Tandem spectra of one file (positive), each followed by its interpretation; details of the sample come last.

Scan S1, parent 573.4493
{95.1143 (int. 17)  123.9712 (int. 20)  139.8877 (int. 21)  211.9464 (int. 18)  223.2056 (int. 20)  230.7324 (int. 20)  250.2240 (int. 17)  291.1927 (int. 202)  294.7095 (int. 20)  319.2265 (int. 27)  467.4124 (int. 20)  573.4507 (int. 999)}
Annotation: No annotation. Retention time: 12.4 min.

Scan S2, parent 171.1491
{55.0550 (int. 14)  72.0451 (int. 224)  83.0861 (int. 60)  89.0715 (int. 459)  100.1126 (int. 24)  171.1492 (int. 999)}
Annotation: C9H19N2O+; most likely C9H18N2O as [M+H]+. No structure assigned. Estimated probability 0.90. Retention time: 12.4 min.
Candidates for C9H18N2O [M+H]+, with the chance of each: 3-Cyclohexyl-1,1-dimethylurea, CN(C)C(=O)NC1CCCCC1: 0.28; other: 0.72
Peaks: 72.0451 = C3H6NO+ (C6H13N lost); 83.0861 = C6H11+ (C3H8N2O lost); 89.0715 = C3H9N2O+ (C6H10 lost); 100.1126 = C6H14N+ (C3H5NO lost); 171.1492 = C9H19N2O+ (precursor)

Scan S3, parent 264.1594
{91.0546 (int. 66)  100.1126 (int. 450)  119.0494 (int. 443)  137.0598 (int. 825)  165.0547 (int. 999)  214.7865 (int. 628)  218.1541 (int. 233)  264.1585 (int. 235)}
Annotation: C15H22NO3+; most likely C15H21NO3 as [M+H]+. No structure assigned. Estimated probability 0.97. Retention time: 12.4 min.
Candidates for C15H21NO3 [M+H]+, with the chance of each: 2-(cyclohexylamino)-2-(4-hydroxyphenyl)propanoic acid, CC(NC1CCCCC1)(C(=O)O)c1ccc(O)cc1: 0.21; other: 0.79
Peaks: 91.0546 = C7H7+; 100.1126 = C6H14N+; 119.0494 = C8H7O+; 137.0598 = C8H9O2+; 165.0547 = C9H9O3+ (C6H13N lost); 218.1541 = C14H20NO+ (CH2O2 lost); 264.1585 = C15H22NO3+ (precursor)

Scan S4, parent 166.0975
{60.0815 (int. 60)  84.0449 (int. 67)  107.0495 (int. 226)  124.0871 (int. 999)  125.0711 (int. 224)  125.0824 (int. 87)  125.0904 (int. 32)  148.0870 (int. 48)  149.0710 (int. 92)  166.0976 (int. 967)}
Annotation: C8H12N3O+; most likely C8H11N3O as [M+H]+. No structure assigned. Estimated probability 0.87. Retention time: 12.4 min.
Candidates for C8H11N3O [M+H]+, with the chance of each: N-(2,5-dimethylpyrimidin-4-yl)acetamide, CC(=O)Nc1nc(C)ncc1C (in silico): 0.09; CC(=O)Nc1cnc(C)nc1C (in silico): 0.04; CC(=O)Nc1nc(C)cnc1C (in silico): 0.04; other: 0.83
Peaks: 84.0449 = C4H6NO+ (C4H6N2 lost); 107.0495 = C7H7O+ (CH5N3 lost); 124.0871 = C6H10N3+ (C2H2O lost); 125.0711 = C6H9N2O+ (C2H3N lost); 148.0870 = C8H10N3+ (H2O lost); 149.0710 = C8H9N2O+ (NH3 lost); 166.0976 = C8H12N3O+ (precursor)

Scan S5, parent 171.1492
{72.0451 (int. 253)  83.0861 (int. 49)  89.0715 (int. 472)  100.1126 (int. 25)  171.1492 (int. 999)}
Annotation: C9H19N2O+; most likely C9H18N2O as [M+H]+. No structure assigned. Estimated probability 0.90. Retention time: 12.5 min.
Candidates for C9H18N2O [M+H]+, with the chance of each: 3-Cyclohexyl-1,1-dimethylurea, CN(C)C(=O)NC1CCCCC1: 0.28; other: 0.72
Peaks: 72.0451 = C3H6NO+ (C6H13N lost); 83.0861 = C6H11+ (C3H8N2O lost); 89.0715 = C3H9N2O+ (C6H10 lost); 100.1126 = C6H14N+ (C3H5NO lost); 171.1492 = C9H19N2O+ (precursor)

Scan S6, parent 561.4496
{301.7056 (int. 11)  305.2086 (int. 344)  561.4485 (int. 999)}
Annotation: Unassigned. Retention time: 12.6 min.

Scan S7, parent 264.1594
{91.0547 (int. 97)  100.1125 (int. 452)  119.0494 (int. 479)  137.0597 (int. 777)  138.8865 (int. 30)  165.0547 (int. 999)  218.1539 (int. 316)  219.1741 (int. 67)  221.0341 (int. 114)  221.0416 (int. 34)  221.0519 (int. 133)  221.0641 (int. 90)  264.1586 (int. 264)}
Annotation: C15H22NO3+; most likely C15H21NO3 as [M+H]+. No structure assigned. Estimated probability 0.98. Retention time: 12.6 min.
Candidates for C15H21NO3 [M+H]+, with the chance of each: 2-(cyclohexylamino)-2-(4-hydroxyphenyl)propanoic acid, CC(NC1CCCCC1)(C(=O)O)c1ccc(O)cc1: 0.21; other: 0.79
Peaks: 91.0547 = C7H7+; 100.1125 = C6H14N+; 119.0494 = C8H7O+; 137.0597 = C8H9O2+; 165.0547 = C9H9O3+ (C6H13N lost); 218.1539 = C14H20NO+ (CH2O2 lost); 264.1586 = C15H22NO3+ (precursor)

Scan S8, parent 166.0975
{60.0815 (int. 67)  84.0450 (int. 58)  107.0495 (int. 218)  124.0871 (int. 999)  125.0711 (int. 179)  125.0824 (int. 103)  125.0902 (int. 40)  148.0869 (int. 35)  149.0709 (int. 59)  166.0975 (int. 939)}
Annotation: C8H12N3O+; most likely C8H11N3O as [M+H]+. No structure assigned. Estimated probability 0.87. Retention time: 12.7 min.
Candidates for C8H11N3O [M+H]+, with the chance of each: N-(2,5-dimethylpyrimidin-4-yl)acetamide, CC(=O)Nc1nc(C)ncc1C (in silico): 0.09; CC(=O)Nc1cnc(C)nc1C (in silico): 0.04; CC(=O)Nc1nc(C)cnc1C (in silico): 0.04; other: 0.83
Peaks: 84.0450 = C4H6NO+ (C4H6N2 lost); 107.0495 = C7H7O+ (CH5N3 lost); 124.0871 = C6H10N3+ (C2H2O lost); 125.0711 = C6H9N2O+ (C2H3N lost); 149.0709 = C8H9N2O+ (NH3 lost); 166.0975 = C8H12N3O+ (precursor)

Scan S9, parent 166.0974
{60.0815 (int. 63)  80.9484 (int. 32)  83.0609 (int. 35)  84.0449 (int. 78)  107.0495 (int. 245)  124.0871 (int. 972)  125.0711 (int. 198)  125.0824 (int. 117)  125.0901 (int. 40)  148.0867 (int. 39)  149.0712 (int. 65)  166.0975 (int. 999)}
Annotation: C8H12N3O+; most likely C8H11N3O as [M+H]+. No structure assigned. Estimated probability 0.87. Retention time: 12.8 min.
Candidates for C8H11N3O [M+H]+, with the chance of each: N-(2,5-dimethylpyrimidin-4-yl)acetamide, CC(=O)Nc1nc(C)ncc1C (in silico): 0.09; CC(=O)Nc1cnc(C)nc1C (in silico): 0.04; CC(=O)Nc1nc(C)cnc1C (in silico): 0.04; other: 0.83
Peaks: 84.0449 = C4H6NO+ (C4H6N2 lost); 107.0495 = C7H7O+ (CH5N3 lost); 124.0871 = C6H10N3+ (C2H2O lost); 125.0711 = C6H9N2O+ (C2H3N lost); 149.0712 = C8H9N2O+ (NH3 lost); 166.0975 = C8H12N3O+ (precursor)

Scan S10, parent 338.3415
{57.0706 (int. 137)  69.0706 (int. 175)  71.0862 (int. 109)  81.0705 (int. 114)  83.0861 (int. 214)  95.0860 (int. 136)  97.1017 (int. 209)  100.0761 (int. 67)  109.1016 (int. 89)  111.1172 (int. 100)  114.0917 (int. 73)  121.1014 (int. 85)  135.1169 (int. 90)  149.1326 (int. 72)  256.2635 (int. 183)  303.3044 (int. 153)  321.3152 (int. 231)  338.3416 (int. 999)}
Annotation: Lipid FA 22:1 amide (C22H43NO, [M+H]+); chains and positions are not fixed. Estimated probability 0.94. Retention time: 12.8 min.
Peaks: 57.0706 = C4H9+; 69.0706 = C5H9+; 71.0862 = C5H11+; 81.0705 = C6H9+; 83.0861 = C6H11+; 95.0860 = C7H11+; 97.1017 = C7H13+; 100.0761 = C5H10NO+; 109.1016 = C8H13+; 111.1172 = C8H15+; 114.0917 = C6H12NO+; 121.1014 = C9H13+; 135.1169 = C10H15+; 149.1326 = C11H17+; 256.2635 = C16H34NO+ (C6H10 lost); 303.3044 = C22H39+ (H2O + NH3 lost); 321.3152 = C22H41O+ (NH3 lost); 338.3416 = C22H44NO+ (precursor)

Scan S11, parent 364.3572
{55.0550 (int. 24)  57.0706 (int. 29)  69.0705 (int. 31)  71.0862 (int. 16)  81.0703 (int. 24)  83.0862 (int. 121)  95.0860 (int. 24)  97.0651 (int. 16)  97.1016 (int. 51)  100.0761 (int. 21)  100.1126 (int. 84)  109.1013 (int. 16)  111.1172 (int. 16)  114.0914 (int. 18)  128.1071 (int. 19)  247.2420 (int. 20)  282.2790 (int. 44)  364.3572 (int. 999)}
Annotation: C24H46NO+; most likely C24H45NO as [M+H]+. No structure assigned. Estimated probability 0.71. Retention time: 12.9 min.
Peaks: 55.0550 = C4H7+; 57.0706 = C4H9+; 69.0705 = C5H9+; 71.0862 = C5H11+; 81.0703 = C6H9+; 83.0862 = C6H11+; 95.0860 = C7H11+; 97.0651 = C6H9O+; 97.1016 = C7H13+; 100.0761 = C5H10NO+; 100.1126 = C6H14N+; 109.1013 = C8H13+; 111.1172 = C8H15+; 114.0914 = C6H12NO+; 128.1071 = C7H14NO+; 247.2420 = C18H31+; 282.2790 = C18H36NO+ (C6H10 lost); 364.3572 = C24H46NO+ (precursor)

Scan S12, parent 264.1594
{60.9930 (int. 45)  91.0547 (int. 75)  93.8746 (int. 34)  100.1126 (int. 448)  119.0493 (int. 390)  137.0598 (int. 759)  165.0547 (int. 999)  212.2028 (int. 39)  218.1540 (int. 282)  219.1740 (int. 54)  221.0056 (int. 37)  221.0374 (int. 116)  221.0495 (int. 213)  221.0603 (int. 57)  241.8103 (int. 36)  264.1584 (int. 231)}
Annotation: C15H22NO3+; most likely C15H21NO3 as [M+H]+. No structure assigned. Estimated probability 0.97. Retention time: 12.9 min.
Candidates for C15H21NO3 [M+H]+, with the chance of each: 2-(cyclohexylamino)-2-(4-hydroxyphenyl)propanoic acid, CC(NC1CCCCC1)(C(=O)O)c1ccc(O)cc1: 0.21; other: 0.79
Peaks: 60.9930 = CHO3+; 91.0547 = C7H7+; 100.1126 = C6H14N+; 119.0493 = C8H7O+; 137.0598 = C8H9O2+; 165.0547 = C9H9O3+ (C6H13N lost); 218.1540 = C14H20NO+ (CH2O2 lost); 264.1584 = C15H22NO3+ (precursor)

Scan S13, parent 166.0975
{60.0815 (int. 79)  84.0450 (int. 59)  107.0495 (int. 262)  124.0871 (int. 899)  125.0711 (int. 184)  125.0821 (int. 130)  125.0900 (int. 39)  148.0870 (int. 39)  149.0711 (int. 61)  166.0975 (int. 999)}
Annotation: C8H12N3O+; most likely C8H11N3O as [M+H]+. No structure assigned. Estimated probability 0.87. Retention time: 12.9 min.
Candidates for C8H11N3O [M+H]+, with the chance of each: N-(2,5-dimethylpyrimidin-4-yl)acetamide, CC(=O)Nc1nc(C)ncc1C (in silico): 0.09; CC(=O)Nc1cnc(C)nc1C (in silico): 0.04; CC(=O)Nc1nc(C)cnc1C (in silico): 0.04; other: 0.83
Peaks: 84.0450 = C4H6NO+ (C4H6N2 lost); 107.0495 = C7H7O+ (CH5N3 lost); 124.0871 = C6H10N3+ (C2H2O lost); 125.0711 = C6H9N2O+ (C2H3N lost); 148.0870 = C8H10N3+ (H2O lost); 149.0711 = C8H9N2O+ (NH3 lost); 166.0975 = C8H12N3O+ (precursor)

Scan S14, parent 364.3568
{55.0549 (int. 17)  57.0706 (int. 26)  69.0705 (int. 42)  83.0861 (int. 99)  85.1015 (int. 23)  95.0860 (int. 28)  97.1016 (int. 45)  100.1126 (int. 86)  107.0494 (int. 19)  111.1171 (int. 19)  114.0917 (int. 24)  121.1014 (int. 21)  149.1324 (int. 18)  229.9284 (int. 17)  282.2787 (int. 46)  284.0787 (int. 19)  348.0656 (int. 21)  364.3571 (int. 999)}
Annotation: Ion formula C24H46NO+; adduct and structure open. Estimated probability 1.00. Retention time: 13.0 min.
Peaks: 55.0549 = C4H7+; 57.0706 = C4H9+; 69.0705 = C5H9+; 83.0861 = C6H11+; 85.1015 = C6H13+; 95.0860 = C7H11+; 97.1016 = C7H13+; 100.1126 = C6H14N+; 107.0494 = C7H7O+; 111.1171 = C8H15+; 114.0917 = C6H12NO+; 121.1014 = C9H13+; 149.1324 = C11H17+; 364.3571 = C24H46NO+ (precursor)

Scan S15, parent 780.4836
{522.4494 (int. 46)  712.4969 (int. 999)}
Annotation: Not annotated. Retention time: 13.0 min.

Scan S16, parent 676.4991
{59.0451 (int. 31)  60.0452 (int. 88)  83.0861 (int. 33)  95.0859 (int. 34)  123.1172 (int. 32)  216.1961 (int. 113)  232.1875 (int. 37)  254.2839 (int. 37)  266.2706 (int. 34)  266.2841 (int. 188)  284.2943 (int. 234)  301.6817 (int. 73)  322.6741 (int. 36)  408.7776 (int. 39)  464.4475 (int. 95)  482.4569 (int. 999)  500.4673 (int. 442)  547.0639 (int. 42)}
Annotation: C36H70NO10+; most likely C36H69NO10 as [M+H]+. No structure assigned. Estimated probability 0.94. Retention time: 13.0 min.
Candidates for C36H69NO10 [M+H]+, with the chance of each: CCCCCCCCCCCCCCCC(O)C(COC1OC(C(=O)O)C(O)C(O)C1O)NC(=O)C(O)CCCCCCCCCC (in silico): 0.19; other: 0.81
Peaks: 60.0452 = C2H6NO+; 216.1961 = C12H26NO2+; 266.2841 = C18H36N+; 464.4475 = C30H58NO2+; 482.4569 = C30H60NO3+; 500.4673 = C30H62NO4+

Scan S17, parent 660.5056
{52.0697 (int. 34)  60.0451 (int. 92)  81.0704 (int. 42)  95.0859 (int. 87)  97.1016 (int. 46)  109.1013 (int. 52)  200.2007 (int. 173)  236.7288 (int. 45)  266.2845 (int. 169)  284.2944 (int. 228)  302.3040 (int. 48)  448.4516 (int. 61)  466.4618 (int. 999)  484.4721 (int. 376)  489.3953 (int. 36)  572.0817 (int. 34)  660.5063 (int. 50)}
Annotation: C36H70NO9+; most likely C36H69NO9 as [M+H]+. No structure assigned. Likely class: Sphingolipids. Estimated probability 0.99. Retention time: 13.0 min.
Candidates for C36H69NO9 [M+H]+, with the chance of each: CCCCCCCCCCCCCCCC(O)C(COC1OC(C(=O)O)C(O)C(O)C1O)NC(=O)CCCCCCCCCCC (in silico): 0.20; other: 0.80
Peaks: 60.0451 = C2H6NO+; 81.0704 = C6H9+; 95.0859 = C7H11+; 97.1016 = C7H13+; 109.1013 = C8H13+; 200.2007 = C12H26NO+; 266.2845 = C18H36N+; 448.4516 = C30H58NO+; 466.4618 = C30H60NO2+; 484.4721 = C30H62NO3+; 660.5063 = C36H70NO9+ (precursor)

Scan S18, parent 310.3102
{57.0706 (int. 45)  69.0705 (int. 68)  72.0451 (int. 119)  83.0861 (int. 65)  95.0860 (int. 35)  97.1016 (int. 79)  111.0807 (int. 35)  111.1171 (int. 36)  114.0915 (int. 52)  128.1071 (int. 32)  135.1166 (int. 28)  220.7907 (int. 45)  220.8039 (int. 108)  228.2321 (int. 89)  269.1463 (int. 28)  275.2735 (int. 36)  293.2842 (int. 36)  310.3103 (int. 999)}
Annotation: Ion formula C20H40NO+; adduct and structure open. May be an in-source fragment. Estimated probability 1.00. Retention time: 13.0 min.
Peaks: 57.0706 = C4H9+; 69.0705 = C5H9+; 72.0451 = C3H6NO+; 83.0861 = C6H11+; 95.0860 = C7H11+; 97.1016 = C7H13+; 111.0807 = C7H11O+; 111.1171 = C8H15+; 114.0915 = C6H12NO+; 128.1071 = C7H14NO+; 135.1166 = C10H15+; 228.2321 = C14H30NO+ (C6H10 lost); 275.2735 = C20H35+ (H2O + NH3 lost); 293.2842 = C20H37O+ (NH3 lost); 310.3103 = C20H40NO+ (precursor)

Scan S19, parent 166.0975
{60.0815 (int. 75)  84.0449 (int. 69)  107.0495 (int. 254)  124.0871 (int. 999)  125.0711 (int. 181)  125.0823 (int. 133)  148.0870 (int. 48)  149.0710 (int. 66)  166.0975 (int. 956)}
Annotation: C8H12N3O+; most likely C8H11N3O as [M+H]+. No structure assigned. Estimated probability 0.87. Retention time: 13.0 min.
Candidates for C8H11N3O [M+H]+, with the chance of each: N-(2,5-dimethylpyrimidin-4-yl)acetamide, CC(=O)Nc1nc(C)ncc1C (in silico): 0.09; CC(=O)Nc1cnc(C)nc1C (in silico): 0.04; CC(=O)Nc1nc(C)cnc1C (in silico): 0.04; other: 0.83
Peaks: 84.0449 = C4H6NO+ (C4H6N2 lost); 107.0495 = C7H7O+ (CH5N3 lost); 124.0871 = C6H10N3+ (C2H2O lost); 125.0711 = C6H9N2O+ (C2H3N lost); 148.0870 = C8H10N3+ (H2O lost); 149.0710 = C8H9N2O+ (NH3 lost); 166.0975 = C8H12N3O+ (precursor)

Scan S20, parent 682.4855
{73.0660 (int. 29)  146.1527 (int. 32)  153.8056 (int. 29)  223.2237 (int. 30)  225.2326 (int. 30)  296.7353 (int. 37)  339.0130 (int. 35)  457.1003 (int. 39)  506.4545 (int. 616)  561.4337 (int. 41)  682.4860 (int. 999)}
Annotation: C36H69NNaO9+; most likely C36H69NO9 as [M+Na]+. No structure assigned. Likely class: Sphingolipids. Another ion of the same compound would help confirm this. Estimated probability 0.92. Retention time: 13.0 min.
Peaks: 506.4545 = C30H61NNaO3+; 682.4860 = C36H69NNaO9+ (precursor)

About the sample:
Source given for the study: environmental samples
Study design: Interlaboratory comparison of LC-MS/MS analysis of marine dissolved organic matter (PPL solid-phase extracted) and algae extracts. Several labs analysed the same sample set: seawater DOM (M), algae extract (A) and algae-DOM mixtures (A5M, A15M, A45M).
Material: algae extract 15% in marine DOM
Extract: PPL solid-phase extraction
Method: laboratory 8
Study: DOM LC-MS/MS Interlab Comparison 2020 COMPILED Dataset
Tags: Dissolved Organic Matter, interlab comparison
